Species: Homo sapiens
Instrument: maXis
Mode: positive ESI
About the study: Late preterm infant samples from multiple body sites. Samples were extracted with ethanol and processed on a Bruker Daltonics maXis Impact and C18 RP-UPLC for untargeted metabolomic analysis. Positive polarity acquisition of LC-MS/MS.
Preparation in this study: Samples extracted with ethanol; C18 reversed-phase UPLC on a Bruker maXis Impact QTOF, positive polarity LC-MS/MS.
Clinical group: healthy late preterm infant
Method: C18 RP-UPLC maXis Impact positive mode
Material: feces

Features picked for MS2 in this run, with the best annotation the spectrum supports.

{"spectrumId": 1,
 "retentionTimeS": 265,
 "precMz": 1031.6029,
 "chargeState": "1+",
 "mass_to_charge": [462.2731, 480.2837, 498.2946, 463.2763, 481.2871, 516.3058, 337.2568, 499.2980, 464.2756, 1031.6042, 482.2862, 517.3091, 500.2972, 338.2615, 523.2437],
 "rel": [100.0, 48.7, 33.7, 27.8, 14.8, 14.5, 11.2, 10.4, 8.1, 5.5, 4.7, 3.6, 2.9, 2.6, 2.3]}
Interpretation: Composition C52H91N2O14S2+; not identified further. Class: Steroids and steroid derivatives. Confidence 1.00.

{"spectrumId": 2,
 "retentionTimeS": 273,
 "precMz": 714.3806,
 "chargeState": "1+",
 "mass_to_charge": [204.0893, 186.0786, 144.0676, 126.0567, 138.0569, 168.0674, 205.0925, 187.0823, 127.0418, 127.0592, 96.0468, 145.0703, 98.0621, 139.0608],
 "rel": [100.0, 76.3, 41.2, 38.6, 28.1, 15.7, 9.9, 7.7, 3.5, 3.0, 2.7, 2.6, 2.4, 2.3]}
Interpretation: Composition C35H56NO14+; not identified further. Confidence 0.93.
Assigned peaks: 126.0567 C6H8NO2+; 138.0569 C7H8NO2+; 144.0676 C6H10NO3+; 168.0674 C8H10NO3+; 186.0786 C8H12NO4+; 204.0893 C8H14NO5+

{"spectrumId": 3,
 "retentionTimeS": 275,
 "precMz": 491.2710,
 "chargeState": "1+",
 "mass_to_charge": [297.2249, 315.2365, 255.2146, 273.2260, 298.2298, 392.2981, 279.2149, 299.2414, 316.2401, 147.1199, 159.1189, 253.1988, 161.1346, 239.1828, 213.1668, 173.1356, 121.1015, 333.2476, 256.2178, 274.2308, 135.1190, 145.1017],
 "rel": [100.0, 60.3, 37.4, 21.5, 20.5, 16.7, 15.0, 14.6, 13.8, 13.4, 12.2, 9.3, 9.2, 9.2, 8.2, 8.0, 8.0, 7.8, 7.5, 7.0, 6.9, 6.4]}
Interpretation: Composition C27H39O8+; not identified further. Confidence 0.94.
Assigned peaks: 121.1015 C9H13+; 135.1190 C10H15+; 145.1017 C11H13+; 159.1189 C12H15+; 161.1346 C12H17+; 213.1668 C16H21+; 239.1828 C18H23+; 253.1988 C19H25+; 255.2146 C19H27+; 273.2260 C19H29O+; 297.2249 C21H29O+ (C6H10O7 lost); 299.2414 C21H31O+ (C6H8O7 lost); 315.2365 C21H31O2+ (C6H8O6 lost); 333.2476 C21H33O3+ (C6H6O5 lost)

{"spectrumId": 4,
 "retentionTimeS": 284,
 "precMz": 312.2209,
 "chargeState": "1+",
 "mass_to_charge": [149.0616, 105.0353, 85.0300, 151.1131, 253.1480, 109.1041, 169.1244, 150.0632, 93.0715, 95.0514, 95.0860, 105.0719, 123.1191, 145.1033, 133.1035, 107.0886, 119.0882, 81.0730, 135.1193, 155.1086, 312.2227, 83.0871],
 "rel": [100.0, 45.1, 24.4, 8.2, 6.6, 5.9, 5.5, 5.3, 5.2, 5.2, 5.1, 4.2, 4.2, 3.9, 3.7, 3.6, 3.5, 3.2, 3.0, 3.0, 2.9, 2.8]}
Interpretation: Composition C17H30NO4+; not identified further. Confidence 0.98.
Assigned peaks: 85.0300 C4H5O2+; 93.0715 C7H9+; 95.0514 C6H7O+; 95.0860 C7H11+; 105.0353 C7H5O+; 105.0719 C8H9+; 123.1191 C9H15+ (C8H15NO4 lost); 149.0616 C9H9O2+ (C8H21NO2 lost); 151.1131 C10H15O+ (C7H15NO3 lost); 169.1244 C10H17O2+ (C7H13NO2 lost)

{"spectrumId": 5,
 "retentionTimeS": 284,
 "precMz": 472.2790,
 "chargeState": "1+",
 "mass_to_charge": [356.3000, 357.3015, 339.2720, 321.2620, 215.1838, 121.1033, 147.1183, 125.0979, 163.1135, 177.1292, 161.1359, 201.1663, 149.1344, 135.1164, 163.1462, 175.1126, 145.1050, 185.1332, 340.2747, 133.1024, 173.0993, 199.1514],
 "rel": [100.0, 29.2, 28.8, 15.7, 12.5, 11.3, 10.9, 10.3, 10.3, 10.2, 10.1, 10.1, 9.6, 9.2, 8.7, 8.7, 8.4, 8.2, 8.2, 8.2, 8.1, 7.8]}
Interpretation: Ion C24H42NO6S+, likely [M+H]+ of C24H41NO6S; structure open. Confidence 0.94.
Ranked candidates for C24H41NO6S [M+H]+: CC(CCC(N)=O)C1CCC2C3C(O)CC4CC(OS(=O)(=O)O)CCC4(C)C3CCC12C (in silico): 17%; none of these: 83%
Assigned peaks: 121.1033 C9H13+; 125.0979 C8H13O+; 133.1024 C10H13+; 135.1164 C10H15+; 145.1050 C8H17S+; 147.1183 C11H15+; 149.1344 C11H17+; 161.1359 C9H21S+; 163.1135 C11H15O+; 173.0993 C9H17OS+; 175.1126 C12H15O+; 177.1292 C12H17O+; 185.1332 C14H17+; 215.1838 C13H27S+; 339.2720 C21H39OS+ (C3H3NO5 lost); 356.3000 C21H42NOS+ (C3O5 lost)

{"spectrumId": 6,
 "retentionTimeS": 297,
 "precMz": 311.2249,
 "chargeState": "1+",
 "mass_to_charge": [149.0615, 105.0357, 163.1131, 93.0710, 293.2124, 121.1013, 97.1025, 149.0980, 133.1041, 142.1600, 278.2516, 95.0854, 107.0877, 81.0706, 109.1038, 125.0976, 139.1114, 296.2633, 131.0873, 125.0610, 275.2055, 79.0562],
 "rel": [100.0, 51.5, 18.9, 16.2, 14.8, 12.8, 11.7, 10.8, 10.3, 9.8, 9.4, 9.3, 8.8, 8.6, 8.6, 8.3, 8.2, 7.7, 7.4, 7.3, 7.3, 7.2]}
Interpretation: Composition C18H31O4+; not identified further. Confidence 0.99.
Assigned peaks: 79.0562 C6H7+; 81.0706 C6H9+; 93.0710 C7H9+; 95.0854 C7H11+; 97.1025 C7H13+; 105.0357 C7H5O+; 107.0877 C8H11+; 121.1013 C9H13+ (C9H18O4 lost); 125.0610 C7H9O2+ (C11H22O2 lost); 125.0976 C8H13O+ (C10H18O3 lost); 131.0873 C10H11+ (C8H20O4 lost); 139.1114 C9H15O+ (C9H16O3 lost); 149.0615 C9H9O2+ (C9H22O2 lost); 149.0980 C10H13O+ (C8H18O3 lost); 163.1131 C11H15O+ (C7H16O3 lost); 293.2124 C18H29O3+ (H2O lost)

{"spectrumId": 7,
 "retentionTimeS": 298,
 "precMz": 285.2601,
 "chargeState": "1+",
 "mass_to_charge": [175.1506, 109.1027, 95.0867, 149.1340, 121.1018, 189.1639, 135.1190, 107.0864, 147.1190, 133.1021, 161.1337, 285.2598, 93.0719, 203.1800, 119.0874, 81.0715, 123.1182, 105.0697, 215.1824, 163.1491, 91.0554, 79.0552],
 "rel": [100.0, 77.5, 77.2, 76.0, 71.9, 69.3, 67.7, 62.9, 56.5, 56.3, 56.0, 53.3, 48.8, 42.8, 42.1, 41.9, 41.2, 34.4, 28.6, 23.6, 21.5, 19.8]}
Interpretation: Composition C21H33+; not identified further. Confidence 1.00.
Ranked candidates: pregnanediol, CC(O)C1CCC2C3CCC4CC(O)CCC4(C)C3CCC12C as [M+H-2H2O]+: 45%; 5alpha-pregnene-3beta-ol, C=CC1CCC2C3CCC4CC(O)CCC4(C)C3CCC12C as [M+H-H2O]+: 4%; none of these: 51%
Assigned peaks: 79.0552 C6H7+; 81.0715 C6H9+; 91.0554 C7H7+ (C14H26 lost); 93.0719 C7H9+ (C14H24 lost); 95.0867 C7H11+ (C14H22 lost); 105.0697 C8H9+ (C13H24 lost); 107.0864 C8H11+ (C13H22 lost); 109.1027 C8H13+ (C13H20 lost); 119.0874 C9H11+ (C12H22 lost); 121.1018 C9H13+ (C12H20 lost); 123.1182 C9H15+ (C12H18 lost); 133.1021 C10H13+ (C11H20 lost); 135.1190 C10H15+ (C11H18 lost); 147.1190 C11H15+ (C10H18 lost); 149.1340 C11H17+ (C10H16 lost); 161.1337 C12H17+ (C9H16 lost); 163.1491 C12H19+ (C9H14 lost); 175.1506 C13H19+ (C8H14 lost); 189.1639 C14H21+ (C7H12 lost); 203.1800 C15H23+ (C6H10 lost); 215.1824 C16H23+ (C5H10 lost); 285.2598 precursor

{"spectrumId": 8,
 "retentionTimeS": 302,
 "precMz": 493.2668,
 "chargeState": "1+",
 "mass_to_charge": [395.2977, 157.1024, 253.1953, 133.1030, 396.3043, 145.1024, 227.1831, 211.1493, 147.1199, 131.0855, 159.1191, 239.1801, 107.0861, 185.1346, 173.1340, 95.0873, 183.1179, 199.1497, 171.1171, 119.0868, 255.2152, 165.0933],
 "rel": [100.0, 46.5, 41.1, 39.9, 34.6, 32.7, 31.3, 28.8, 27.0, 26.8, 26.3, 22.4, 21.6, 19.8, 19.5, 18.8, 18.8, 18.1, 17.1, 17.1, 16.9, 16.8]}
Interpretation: Precursor ion composition C27H41O6S+; no structure assigned.
Assigned peaks: 95.0873 C7H11+; 107.0861 C8H11+; 119.0868 C9H11+; 131.0855 C10H11+; 133.1030 C10H13+; 145.1024 C11H13+; 147.1199 C8H19S+; 157.1024 C12H13+; 159.1191 C12H15+; 165.0933 C10H13O2+; 171.1171 C13H15+; 173.1340 C13H17+; 183.1179 C14H15+; 185.1346 C14H17+; 199.1497 C15H19+; 211.1493 C16H19+; 239.1801 C18H23+; 253.1953 C19H25+; 255.2152 C16H31S+; 395.2977 C27H39O2+ (H2O4S lost)

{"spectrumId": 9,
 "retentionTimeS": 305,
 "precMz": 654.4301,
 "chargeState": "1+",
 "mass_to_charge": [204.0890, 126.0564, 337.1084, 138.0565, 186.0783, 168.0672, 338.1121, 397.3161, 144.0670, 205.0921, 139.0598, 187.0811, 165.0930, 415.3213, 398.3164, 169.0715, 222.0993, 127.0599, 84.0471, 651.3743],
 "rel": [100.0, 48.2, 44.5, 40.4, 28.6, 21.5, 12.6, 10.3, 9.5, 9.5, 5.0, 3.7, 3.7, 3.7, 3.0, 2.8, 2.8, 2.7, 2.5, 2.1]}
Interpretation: Ion C35H60NO10+, likely [M+H]+ of C35H59NO10; structure open. Confidence 0.98.
Ranked candidates for C35H59NO10 [M+H]+: CC(=O)NC1C(OC2CC3CC(O)CCC3(C)C3CC(O)C4(C)C(C(C)CCCC(C)C(=O)O)CCC4C23)OC(CO)C(O)C1O (in silico): 7%; CC(=O)NC1C(OC2CCC3(C)C(C2)CC(O)C2C3CC(O)C3(C)C(C(C)CCCC(C)C(=O)O)CCC23)OC(CO)C(O)C1O (in silico): 5%; CC(=O)NC1C(OC2CC3C(C(O)CC4CC(O)CCC43C)C3CCC(C(C)CCCC(C)C(=O)O)C23C)OC(CO)C(O)C1O (in silico): 5%; none of these: 83%
Assigned peaks: 126.0564 C6H8NO2+; 138.0565 C7H8NO2+; 144.0670 C6H10NO3+; 168.0672 C8H10NO3+; 186.0783 C8H12NO4+; 204.0890 C8H14NO5+; 337.1084 C20H17O5+; 397.3161 C27H41O2+

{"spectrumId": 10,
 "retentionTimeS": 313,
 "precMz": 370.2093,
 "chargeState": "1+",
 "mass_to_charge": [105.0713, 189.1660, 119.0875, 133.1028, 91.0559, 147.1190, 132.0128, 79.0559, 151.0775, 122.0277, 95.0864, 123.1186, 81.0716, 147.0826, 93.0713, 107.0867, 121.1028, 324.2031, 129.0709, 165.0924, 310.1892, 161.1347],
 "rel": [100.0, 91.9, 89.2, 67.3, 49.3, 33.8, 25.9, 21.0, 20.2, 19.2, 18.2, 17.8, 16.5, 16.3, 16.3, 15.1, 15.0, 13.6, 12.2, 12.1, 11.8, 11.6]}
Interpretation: Ion C19H32NO4S+, likely [M+H]+ of C19H31NO4S; structure open. Confidence 0.96.
Assigned peaks: 79.0559 C6H7+; 81.0716 C6H9+; 91.0559 C7H7+; 93.0713 C7H9+; 95.0864 C7H11+; 105.0713 C8H9+; 107.0867 C8H11+; 119.0875 C9H11+; 121.1028 C9H13+; 122.0277 C3H8NO2S+; 123.1186 C9H15+; 129.0709 C10H9+; 132.0128 C4H6NO2S+; 133.1028 C10H13+; 147.0826 C10H11O+; 147.1190 C11H15+; 151.0775 C9H11O2+; 161.1347 C12H17+; 165.0924 C10H13O2+; 324.2031 C18H30NO2S+ (CH2O2 lost)

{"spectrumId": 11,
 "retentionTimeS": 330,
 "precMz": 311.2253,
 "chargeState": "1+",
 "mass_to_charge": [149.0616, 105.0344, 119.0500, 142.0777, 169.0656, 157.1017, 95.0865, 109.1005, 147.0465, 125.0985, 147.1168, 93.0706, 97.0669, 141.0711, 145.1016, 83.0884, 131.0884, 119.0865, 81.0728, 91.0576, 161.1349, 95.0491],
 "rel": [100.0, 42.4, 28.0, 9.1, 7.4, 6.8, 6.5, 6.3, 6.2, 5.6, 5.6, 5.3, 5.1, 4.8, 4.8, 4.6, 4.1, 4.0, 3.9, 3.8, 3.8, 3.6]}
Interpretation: Composition C18H31O4+; not identified further. Confidence 0.99.
Assigned peaks: 93.0706 C7H9+; 95.0865 C7H11+; 97.0669 C6H9O+; 105.0344 C7H5O+; 109.1005 C8H13+; 119.0500 C8H7O+ (C10H24O3 lost); 119.0865 C9H11+ (C9H20O4 lost); 125.0985 C8H13O+ (C10H18O3 lost); 141.0711 C11H9+ (C7H22O4 lost); 145.1016 C11H13+ (C7H18O4 lost); 147.0465 C9H7O2+ (C9H24O2 lost); 147.1168 C11H15+ (C7H16O4 lost); 149.0616 C9H9O2+ (C9H22O2 lost); 157.1017 C12H13+ (C6H18O4 lost)

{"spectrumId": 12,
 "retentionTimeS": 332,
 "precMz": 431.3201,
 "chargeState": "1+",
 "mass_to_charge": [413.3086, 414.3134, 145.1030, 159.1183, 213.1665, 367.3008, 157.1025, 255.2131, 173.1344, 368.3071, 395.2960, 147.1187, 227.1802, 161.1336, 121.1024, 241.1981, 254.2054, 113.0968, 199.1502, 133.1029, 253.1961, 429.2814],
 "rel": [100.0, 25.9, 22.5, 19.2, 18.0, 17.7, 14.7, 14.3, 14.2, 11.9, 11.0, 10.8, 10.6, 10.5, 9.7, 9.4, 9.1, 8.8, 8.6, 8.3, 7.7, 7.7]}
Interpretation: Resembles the [M+H-2H2O]+ spectrum of trihydroxycholestanoic acid (CC(CCCC(C)C1CCC2C3C(O)CC4CC(O)CCC4(C)C3CC(O)C12C)C(=O)O, m/z 415.3207); the precursor differs by +O. 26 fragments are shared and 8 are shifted. Ion formula C27H43O4+. Suggests an extra oxygen (hydroxylated or oxidized form). The link is tentative.
Assigned peaks: 121.1024 C9H13+; 133.1029 C10H13+; 145.1030 C11H13+; 147.1187 C11H15+; 157.1025 C12H13+; 159.1183 C12H15+; 161.1336 C12H17+; 173.1344 C13H17+; 199.1502 C15H19+; 213.1665 C16H21+; 227.1802 C17H23+; 241.1981 C18H25+ (C9H18O4 lost); 253.1961 C19H25+ (C8H18O4 lost); 255.2131 C19H27+ (C8H16O4 lost); 395.2960 C27H39O2+ (2 H2O lost); 413.3086 C27H41O3+ (H2O lost)

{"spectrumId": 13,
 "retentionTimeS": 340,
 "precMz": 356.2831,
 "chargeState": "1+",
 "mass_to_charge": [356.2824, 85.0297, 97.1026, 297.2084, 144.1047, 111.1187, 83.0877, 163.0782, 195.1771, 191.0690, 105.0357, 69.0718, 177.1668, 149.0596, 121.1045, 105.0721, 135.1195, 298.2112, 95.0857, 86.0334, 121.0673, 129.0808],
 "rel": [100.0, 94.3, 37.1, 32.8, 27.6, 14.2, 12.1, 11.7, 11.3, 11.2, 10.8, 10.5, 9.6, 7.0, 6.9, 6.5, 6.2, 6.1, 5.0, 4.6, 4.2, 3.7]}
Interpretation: Level 3: CAR 13:1 | C20H37NO4 | [M+H]+.
Assigned peaks: 69.0718 C5H9+; 83.0877 C6H11+; 85.0297 C4H5O2+; 95.0857 C7H11+; 97.1026 C7H13+; 105.0357 C7H5O+; 105.0721 C8H9+; 111.1187 C8H15+; 121.0673 C8H9O+; 149.0596 C9H9O2+; 163.0782 C10H11O2+ (C10H27NO2 lost); 177.1668 C13H21+ (C7H17NO4 lost); 195.1771 C13H23O+ (C7H15NO3 lost); 297.2084 C17H29O4+ (C3H9N lost); 356.2824 precursor

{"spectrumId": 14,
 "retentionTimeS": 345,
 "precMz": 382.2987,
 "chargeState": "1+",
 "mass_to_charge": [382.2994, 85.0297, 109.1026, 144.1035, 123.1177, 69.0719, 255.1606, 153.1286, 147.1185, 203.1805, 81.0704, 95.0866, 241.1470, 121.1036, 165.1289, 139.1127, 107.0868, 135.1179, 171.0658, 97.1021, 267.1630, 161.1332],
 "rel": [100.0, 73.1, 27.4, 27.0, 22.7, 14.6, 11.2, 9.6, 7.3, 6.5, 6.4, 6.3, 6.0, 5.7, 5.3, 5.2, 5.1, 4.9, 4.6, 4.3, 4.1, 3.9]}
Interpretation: Fragments are those of a acylcarnitine. Mass fits CAR 15:2, C22H39NO4, as [M+H]+.
Assigned peaks: 69.0719 C5H9+; 81.0704 C6H9+; 85.0297 C4H5O2+; 95.0866 C7H11+; 97.1021 C7H13+; 107.0868 C8H11+; 109.1026 C8H13+; 121.1036 C9H13+; 123.1177 C9H15+; 135.1179 C10H15+; 139.1127 C9H15O+; 144.1035 C7H14NO2+; 147.1185 C11H15+; 153.1286 C10H17O+; 161.1332 C12H17+; 165.1289 C11H17O+; 171.0658 C8H11O4+; 203.1805 C15H23+ (C7H17NO4 lost); 241.1470 C13H21O4+ (C9H19N lost); 255.1606 C14H23O4+ (C8H17N lost); 267.1630 C15H23O4+ (C7H17N lost); 382.2994 precursor

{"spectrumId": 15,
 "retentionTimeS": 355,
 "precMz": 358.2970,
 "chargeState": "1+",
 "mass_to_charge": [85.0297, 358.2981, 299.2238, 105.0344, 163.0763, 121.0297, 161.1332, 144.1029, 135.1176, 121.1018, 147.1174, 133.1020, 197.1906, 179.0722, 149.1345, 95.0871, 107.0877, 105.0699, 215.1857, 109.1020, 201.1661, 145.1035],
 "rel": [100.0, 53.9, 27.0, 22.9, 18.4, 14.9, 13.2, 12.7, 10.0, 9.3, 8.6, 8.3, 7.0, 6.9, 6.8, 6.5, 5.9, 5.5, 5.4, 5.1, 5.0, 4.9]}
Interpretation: [M+H]+ of CAR 13:0, C20H39NO4 (rule-based lipid annotation).
Assigned peaks: 85.0297 C4H5O2+; 95.0871 C7H11+; 105.0344 C7H5O+; 105.0699 C8H9+; 107.0877 C8H11+; 109.1020 C8H13+; 121.0297 C7H5O2+; 121.1018 C9H13+; 133.1020 C10H13+; 135.1176 C10H15+; 144.1029 C7H14NO2+; 147.1174 C11H15+; 149.1345 C11H17+; 161.1332 C12H17+ (C8H23NO4 lost); 163.0763 C10H11O2+ (C10H29NO2 lost); 197.1906 C13H25O+ (C7H15NO3 lost); 299.2238 C17H31O4+ (C3H9N lost); 358.2981 precursor

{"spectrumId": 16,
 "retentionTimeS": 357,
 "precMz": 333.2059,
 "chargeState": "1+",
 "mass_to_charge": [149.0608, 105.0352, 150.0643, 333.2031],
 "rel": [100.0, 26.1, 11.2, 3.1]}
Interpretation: Composition C18H30NaO4+; not identified further. This ion alone may not settle the call. Confidence 0.95.
Assigned peaks: 105.0352 C7H5O+; 149.0608 C9H9O2+ (C9H21NaO2 lost); 333.2031 precursor

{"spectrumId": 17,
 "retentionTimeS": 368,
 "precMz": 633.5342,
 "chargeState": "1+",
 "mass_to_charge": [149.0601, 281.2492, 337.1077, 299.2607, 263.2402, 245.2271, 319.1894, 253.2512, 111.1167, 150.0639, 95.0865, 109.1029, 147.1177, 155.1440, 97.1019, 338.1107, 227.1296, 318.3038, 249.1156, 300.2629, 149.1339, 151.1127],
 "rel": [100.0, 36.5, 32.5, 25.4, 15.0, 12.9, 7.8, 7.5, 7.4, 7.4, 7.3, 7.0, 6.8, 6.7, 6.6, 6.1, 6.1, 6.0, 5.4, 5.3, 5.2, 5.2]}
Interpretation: Composition C36H73O8+; not identified further. Confidence 0.99.
Ranked candidates for C18H36O4 [2M+H]+: 9,10-Dihydroxystearic acid, CCCCCCCCC(O)C(O)CCCCCCCC(=O)O: 30%; CC(O)CCCCCCC(O)CCCCCCCCC(=O)O (in silico): 3%; none of these: 67%
Assigned peaks: 95.0865 C7H11+; 97.1019 C7H13+; 109.1029 C8H13+; 111.1167 C8H15+; 147.1177 C11H15+; 149.0601 C9H9O2+; 149.1339 C11H17+; 151.1127 C10H15O+; 155.1440 C10H19O+; 227.1296 C12H19O4+; 245.2271 C18H29+; 253.2512 C17H33O+; 263.2402 C18H31O+; 281.2492 C18H33O2+; 299.2607 C18H35O3+

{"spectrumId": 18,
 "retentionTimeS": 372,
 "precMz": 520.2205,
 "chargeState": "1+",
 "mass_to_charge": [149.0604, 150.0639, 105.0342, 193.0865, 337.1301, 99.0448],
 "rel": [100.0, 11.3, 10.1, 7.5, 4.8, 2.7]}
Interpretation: Ion C26H34NO10+, likely [M+NH4]+ of C26H30O10; structure open. Confidence 0.97.
Ranked candidates for C26H30O10 [M+NH4]+: O=C(CCC(=O)OCCOCCOC(=O)c1ccccc1)OCCOCCOC(=O)c1ccccc1 (in silico): 23%; none of these: 77%
Assigned peaks: 105.0342 C7H5O+; 149.0604 C9H9O2+; 193.0865 C11H13O3+; 337.1301 C17H21O7+ (C9H13NO3 lost)

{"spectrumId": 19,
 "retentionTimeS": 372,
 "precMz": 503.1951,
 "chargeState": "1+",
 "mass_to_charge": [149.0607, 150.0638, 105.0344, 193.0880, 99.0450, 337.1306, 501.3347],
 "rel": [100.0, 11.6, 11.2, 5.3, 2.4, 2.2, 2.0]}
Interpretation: Composition C26H31O10+; not identified further. Confidence 0.99.
Assigned peaks: 105.0344 C7H5O+; 149.0607 C9H9O2+; 193.0880 C11H13O3+

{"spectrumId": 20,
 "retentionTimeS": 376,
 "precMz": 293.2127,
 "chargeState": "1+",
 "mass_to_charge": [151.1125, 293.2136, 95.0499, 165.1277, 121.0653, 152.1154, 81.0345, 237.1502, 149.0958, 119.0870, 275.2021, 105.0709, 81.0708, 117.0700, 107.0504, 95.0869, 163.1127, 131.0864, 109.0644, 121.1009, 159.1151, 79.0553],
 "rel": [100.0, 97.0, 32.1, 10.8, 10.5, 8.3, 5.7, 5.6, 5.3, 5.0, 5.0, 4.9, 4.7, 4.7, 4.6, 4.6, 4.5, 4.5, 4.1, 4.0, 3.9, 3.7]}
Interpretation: Composition C18H29O3+; not identified further. Confidence 1.00.
Assigned peaks: 81.0345 C5H5O+; 81.0708 C6H9+; 95.0499 C6H7O+ (C12H22O2 lost); 95.0869 C7H11+ (C11H18O3 lost); 105.0709 C8H9+ (C10H20O3 lost); 107.0504 C7H7O+ (C11H22O2 lost); 109.0644 C7H9O+ (C11H20O2 lost); 117.0700 C9H9+ (C9H20O3 lost); 119.0870 C9H11+ (C9H18O3 lost); 121.0653 C8H9O+ (C10H20O2 lost); 121.1009 C9H13+ (C9H16O3 lost); 131.0864 C10H11+ (C8H18O3 lost); 149.0958 C10H13O+ (C8H16O2 lost); 151.1125 C10H15O+ (C8H14O2 lost); 163.1127 C11H15O+ (C7H14O2 lost); 165.1277 C11H17O+ (C7H12O2 lost); 237.1502 C14H21O3+ (C4H8 lost); 275.2021 C18H27O2+ (H2O lost); 293.2136 precursor
